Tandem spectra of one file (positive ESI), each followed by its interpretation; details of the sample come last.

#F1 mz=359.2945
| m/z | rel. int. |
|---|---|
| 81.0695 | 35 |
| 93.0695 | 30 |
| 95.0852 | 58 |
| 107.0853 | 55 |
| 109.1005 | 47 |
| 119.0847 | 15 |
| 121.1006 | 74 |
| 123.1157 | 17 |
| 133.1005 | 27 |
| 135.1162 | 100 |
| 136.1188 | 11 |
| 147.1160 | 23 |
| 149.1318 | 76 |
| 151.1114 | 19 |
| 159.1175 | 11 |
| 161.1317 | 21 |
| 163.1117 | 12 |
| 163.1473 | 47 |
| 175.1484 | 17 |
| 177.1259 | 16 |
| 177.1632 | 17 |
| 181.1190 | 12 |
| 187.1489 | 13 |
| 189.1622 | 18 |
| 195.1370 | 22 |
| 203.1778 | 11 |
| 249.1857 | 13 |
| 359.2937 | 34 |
Ion formula C24H39O2+; adduct and structure open. Eluted at 6.9 min.
Peaks:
- 81.0695 = C6H9+
- 93.0695 = C7H9+
- 95.0852 = C7H11+
- 107.0853 = C8H11+
- 109.1005 = C8H13+
- 119.0847 = C9H11+
- 121.1006 = C9H13+
- 123.1157 = C9H15+
- 133.1005 = C10H13+
- 135.1162 = C10H15+
- 147.1160 = C11H15+
- 149.1318 = C11H17+
- 151.1114 = C10H15O+
- 161.1317 = C12H17+
- 163.1117 = C11H15O+
- 163.1473 = C12H19+
- 175.1484 = C13H19+
- 177.1632 = C13H21+
- 189.1622 = C14H21+
- 195.1370 = C12H19O2+
- 359.2937 = precursor

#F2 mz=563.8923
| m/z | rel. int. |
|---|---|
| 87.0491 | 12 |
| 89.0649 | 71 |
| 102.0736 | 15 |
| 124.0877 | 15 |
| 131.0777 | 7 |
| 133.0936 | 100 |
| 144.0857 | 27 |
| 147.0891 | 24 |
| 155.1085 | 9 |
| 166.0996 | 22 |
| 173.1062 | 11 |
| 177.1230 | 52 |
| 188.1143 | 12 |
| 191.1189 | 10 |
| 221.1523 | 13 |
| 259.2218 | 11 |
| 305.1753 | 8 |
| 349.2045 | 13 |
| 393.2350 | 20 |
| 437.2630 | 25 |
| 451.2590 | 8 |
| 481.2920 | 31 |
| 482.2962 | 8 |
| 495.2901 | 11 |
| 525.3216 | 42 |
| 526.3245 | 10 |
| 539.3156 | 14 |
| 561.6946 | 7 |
Unassigned. Eluted at 6.2 min.

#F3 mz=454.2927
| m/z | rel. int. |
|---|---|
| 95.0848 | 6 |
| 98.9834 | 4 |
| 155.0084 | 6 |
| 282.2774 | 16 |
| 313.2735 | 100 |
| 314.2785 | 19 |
Fragments are those of a lysophosphatidylethanolamine. Mass fits LPE 16:0, C21H44NO7P, as [M+H]+. Eluted at 6.4 min.
Peaks:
- 95.0848 = C7H11+
- 98.9834 = H4O4P+
- 282.2774 = C18H36NO+
- 313.2735 = C19H37O3+

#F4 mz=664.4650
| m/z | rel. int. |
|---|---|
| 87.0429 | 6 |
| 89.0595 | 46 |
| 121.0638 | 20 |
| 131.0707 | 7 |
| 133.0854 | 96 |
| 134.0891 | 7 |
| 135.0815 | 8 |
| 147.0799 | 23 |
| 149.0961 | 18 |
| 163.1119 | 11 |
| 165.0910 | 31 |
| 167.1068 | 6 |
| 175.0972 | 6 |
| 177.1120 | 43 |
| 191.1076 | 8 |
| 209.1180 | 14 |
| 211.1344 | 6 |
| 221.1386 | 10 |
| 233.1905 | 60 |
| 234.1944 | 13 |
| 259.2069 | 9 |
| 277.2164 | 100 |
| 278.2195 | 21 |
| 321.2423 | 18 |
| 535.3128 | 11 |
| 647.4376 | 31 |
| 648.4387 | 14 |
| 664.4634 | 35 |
Ion C34H66NO11+, likely [M+NH4]+ of C34H62O11; structure open. Eluted at 6.7 min.
Peaks:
- 87.0429 = C4H7O2+
- 89.0595 = C4H9O2+
- 121.0638 = C8H9O+
- 131.0707 = C6H11O3+
- 133.0854 = C6H13O3+
- 147.0799 = C10H11O+
- 149.0961 = C10H13O+
- 163.1119 = C11H15O+
- 165.0910 = C10H13O2+
- 167.1068 = C10H15O2+
- 177.1120 = C8H17O4+
- 221.1386 = C10H21O5+
- 277.2164 = C18H29O2+
- 321.2423 = C20H33O3+
- 664.4634 = precursor
Chance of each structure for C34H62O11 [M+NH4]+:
- Oxtoxynol-10, CC(C)(C)CC(C)(C)c1ccc(OCCOCCOCCOCCOCCOCCOCCOCCOCCOCCO)cc1, p=47%
- CCCCCCCCc1ccc(OCCOCCOCCOCCOCCOCCOCCOCCOCCOCCO)cc1, p=9%
- CCCCCC(C)(C)c1ccc(OCCOCCOCCOCCOCCOCCOCCOCCOCCOCCO)cc1, p=3%
- other, p=41%

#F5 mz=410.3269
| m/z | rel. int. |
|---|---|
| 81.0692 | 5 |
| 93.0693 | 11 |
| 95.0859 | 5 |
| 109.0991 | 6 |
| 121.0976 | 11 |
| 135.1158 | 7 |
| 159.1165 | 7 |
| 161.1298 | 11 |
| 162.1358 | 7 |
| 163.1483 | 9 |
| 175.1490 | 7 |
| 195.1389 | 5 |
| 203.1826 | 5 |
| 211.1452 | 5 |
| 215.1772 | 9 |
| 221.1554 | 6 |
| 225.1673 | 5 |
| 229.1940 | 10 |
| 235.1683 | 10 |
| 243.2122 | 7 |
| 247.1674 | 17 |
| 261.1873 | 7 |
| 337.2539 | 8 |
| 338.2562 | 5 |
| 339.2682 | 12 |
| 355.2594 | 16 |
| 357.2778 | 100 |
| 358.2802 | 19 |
Ion formula C24H44NO4+; adduct and structure open. Eluted at 6.0 min.
Peaks:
- 81.0692 = C6H9+
- 93.0693 = C7H9+
- 95.0859 = C7H11+
- 135.1158 = C10H15+
- 159.1165 = C12H15+
- 163.1483 = C12H19+
- 235.1683 = C15H23O2+
- 339.2682 = C24H35O+ loss of H9NO3
- 357.2778 = C24H37O2+ loss of 2 H2O + NH3
Chance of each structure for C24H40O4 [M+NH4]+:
- Deoxycholic acid, CC(CCC(=O)O)C1CCC2C3CCC4CC(O)CCC4(C)C3CC(O)C12C, p=11%
- Hyodeoxycholic acid, CC(CCC(=O)O)C1CCC2C3CC(O)C4CC(O)CCC4(C)C3CCC12C, p=6%
- 3beta,4beta-Dihydroxy-5beta-cholan-24-oic acid, CC(CCC(=O)O)C1CCC2C3CCC4C(O)C(O)CCC4(C)C3CCC12C, p=6%
- ChenoDeoxyCholic acid, CC(CCC(=O)O)C1CCC2C3C(O)CC4CC(O)CCC4(C)C3CCC12C, p=3%
- Isodeoxycholic acid, CC(CCC(=O)O)C1CCC2C3C(O)CC4CCCCC4(C)C3CC(O)C12C, p=3%
- other, p=71%

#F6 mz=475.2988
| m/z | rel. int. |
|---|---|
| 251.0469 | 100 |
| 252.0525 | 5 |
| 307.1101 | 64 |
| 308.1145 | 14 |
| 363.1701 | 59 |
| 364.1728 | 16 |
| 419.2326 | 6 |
Ion C28H44O4P+, likely [M+H]+ of C28H43O4P; structure open. Likely class: Organic phosphoric acids and derivatives. Eluted at 7.8 min.
Peaks:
- 251.0469 = C12H12O4P+
- 363.1701 = C20H28O4P+
- 419.2326 = C24H36O4P+ loss of C4H8
Chance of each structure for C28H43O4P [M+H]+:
- bis(2,4-ditert-butylphenyl) hydrogen phosphate, CC(C)(C)c1ccc(OP(=O)(O)Oc2ccc(C(C)(C)C)cc2C(C)(C)C)c(C(C)(C)C)c1, p=30%
- bis(2,6-ditert-butylphenyl) hydrogen phosphate, CC(C)(C)c1cccc(C(C)(C)C)c1OP(=O)(O)Oc1c(C(C)(C)C)cccc1C(C)(C)C, p=7%
- CC(C)(C)CC(C)(C)c1ccc(OP(=O)(O)Oc2ccc(C(C)(C)CC(C)(C)C)cc2)cc1, p=4%
- bis(3,5-ditert-butylphenyl) hydrogen phosphate, CC(C)(C)c1cc(OP(=O)(O)Oc2cc(C(C)(C)C)cc(C(C)(C)C)c2)cc(C(C)(C)C)c1, p=3%
- other, p=56%

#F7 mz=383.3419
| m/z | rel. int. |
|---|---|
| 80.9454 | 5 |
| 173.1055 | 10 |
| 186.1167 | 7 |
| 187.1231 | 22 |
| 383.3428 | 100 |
Ion formula C26H43N2+; adduct and structure open. Eluted at 10.4 min.
Peaks:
- 187.1231 = C12H15N2+
- 383.3428 = precursor
Chance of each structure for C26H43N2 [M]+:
- 3-tetradecyl-2-(2,4,6-trimethylphenyl)-1H-imidazol-3-ium, CCCCCCCCCCCCCC[n+]1cc[nH]c1-c1c(C)cc(C)cc1C, p=22%
- 1-phenyl-2-propyl-3-tetradecylimidazol-3-ium, CCCCCCCCCCCCCC[n+]1ccn(-c2ccccc2)c1CCC, p=6%
- 1-phenyl-2-propan-2-yl-3-tetradecylimidazol-3-ium, CCCCCCCCCCCCCC[n+]1ccn(-c2ccccc2)c1C(C)C, p=4%
- other, p=68%

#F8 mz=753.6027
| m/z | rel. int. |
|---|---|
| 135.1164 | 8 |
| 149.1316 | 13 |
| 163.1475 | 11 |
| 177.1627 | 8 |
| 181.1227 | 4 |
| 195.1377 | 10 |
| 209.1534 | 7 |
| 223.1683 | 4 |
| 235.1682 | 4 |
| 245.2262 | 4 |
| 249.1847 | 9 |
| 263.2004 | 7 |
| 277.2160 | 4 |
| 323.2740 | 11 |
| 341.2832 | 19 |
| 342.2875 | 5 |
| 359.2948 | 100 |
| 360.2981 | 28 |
Ion formula C48H81O6+; adduct and structure open. Eluted at 6.9 min.
Peaks:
- 135.1164 = C10H15+
- 149.1316 = C11H17+
- 163.1475 = C12H19+
- 177.1627 = C13H21+
- 181.1227 = C11H17O2+
- 195.1377 = C12H19O2+
- 209.1534 = C13H21O2+
- 223.1683 = C14H23O2+
- 235.1682 = C15H23O2+
- 245.2262 = C18H29+
- 249.1847 = C16H25O2+
- 263.2004 = C17H27O2+
- 277.2160 = C18H29O2+
- 341.2832 = C24H37O+
- 359.2948 = C24H39O2+

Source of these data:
Organism or sample type: Homo sapiens
Instrument: maXis
Preparation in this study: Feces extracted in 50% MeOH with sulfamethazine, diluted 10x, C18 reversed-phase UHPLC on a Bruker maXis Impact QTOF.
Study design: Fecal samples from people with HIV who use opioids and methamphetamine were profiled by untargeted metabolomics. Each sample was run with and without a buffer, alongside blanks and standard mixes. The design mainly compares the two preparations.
Method: C18 RP-UHPLC, Bruker maXis Impact
Treatment: with buffer
Clinical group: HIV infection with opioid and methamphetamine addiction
Extract: 50% methanol
Material: feces
Title: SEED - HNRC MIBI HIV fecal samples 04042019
